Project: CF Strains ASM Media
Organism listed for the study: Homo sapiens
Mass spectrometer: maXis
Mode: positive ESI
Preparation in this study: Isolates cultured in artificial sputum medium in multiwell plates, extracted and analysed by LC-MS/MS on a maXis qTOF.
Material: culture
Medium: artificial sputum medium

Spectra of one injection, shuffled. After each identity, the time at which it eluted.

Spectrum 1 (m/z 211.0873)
116.047	42
118.051	53
141.059	67
142.053	87
166.956	42
167.060	59	C11H7N2+ loss of C2H4O
168.069	999
169.072	144
181.080	70
182.085	53
183.093	230	C12H11N2+ loss of CO
184.095	52
196.062	249
211.087	200	C13H11N2O+ (precursor)
Spectrum 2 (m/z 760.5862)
123.085	131
125.004	108
130.084	139
135.115	101
142.126	144
156.843	118
158.125	108
184.073	999	C5H15NO4P+
229.119	114	C8H22O5P+
242.280	108
343.215	104
404.301	104
442.236	131
643.999	106
Spectrum 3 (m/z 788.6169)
117.890	152
123.120	176
125.062	136
133.969	126
158.120	121
184.073	999	C5H15NO4P+
185.078	495
254.831	147
317.161	143
459.161	128
521.293	138
605.550	128	C39H73O4+ loss of C5H14NO4P
665.576	124
678.977	117
Spectrum 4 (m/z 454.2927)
89.066	91
95.086	95	C7H11+
111.122	97
117.099	102
119.082	77
123.115	106
137.098	84
140.944	84
153.165	88
165.163	87	C12H21+
257.248	133	C16H33O2+ loss of C5H12NO5P
282.279	204	C18H36NO+ loss of C3H9O6P
313.273	999	C19H37O3+ loss of C2H8NO4P
314.276	146
Spectrum 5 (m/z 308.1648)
180.080	208	C13H10N+ loss of C7H12O2
183.073	272
184.074	387
208.074	282	C14H10NO+ loss of C6H12O
209.084	950
210.091	507	C14H12NO+ loss of C6H10O
222.090	999	C15H12NO+ loss of C5H10O
236.070	282	C15H10NO2+ loss of C5H12
250.085	509	C16H12NO2+ loss of C4H10
251.096	272
252.098	205
265.109	248
280.169	205	C19H22NO+ loss of CO
308.164	667	C20H22NO2+ (precursor)
Spectrum 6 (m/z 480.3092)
109.106	264
110.073	159
111.120	251
121.101	262	C9H13+
148.089	166
261.031	141
308.160	150	C13H27NO5P+ loss of C10H20O2
308.298	253
325.219	141
335.240	146
339.290	999	C21H39O3+ loss of C2H8NO4P
340.300	155
340.332	155
363.346	146

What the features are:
1 (211.0873): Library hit: Pyocyanin; C13H10N2O; [M+H]+; Cn1c2cccc(=O)c-2nc2ccccc21. Could also be 2-Methoxyphenazine (COc1ccc2nc3ccccc3nc2c1). Compound class: Organoheterocyclic compounds > Diazanaphthalenes. tR 0.31 min.
2 (760.5862): Level 3: PC 34:1 | C42H82NO8P | [M+H]+. Only the total of carbons and double bonds is known. tR 7.74 min.
3 (788.6169): PC 36:1, C44H86NO8P, [M+H]+; phosphatidylcholine by its class-specific fragments. tR 7.21 min.
4 (454.2927): lysophosphatidylethanolamine; LPE 16:0; C21H44NO7P; [M+H]+. tR 6.60 min.
5 (308.1648): Ion C20H22NO2+; neutral C20H21NO2, RDBE 11; structure open. tR 5.93 min.
6 (480.3092): lysophosphatidylethanolamine; LPE 18:1; C23H46NO7P; [M+H]+. Double-bond position and branching are not determined. tR 6.75 min.
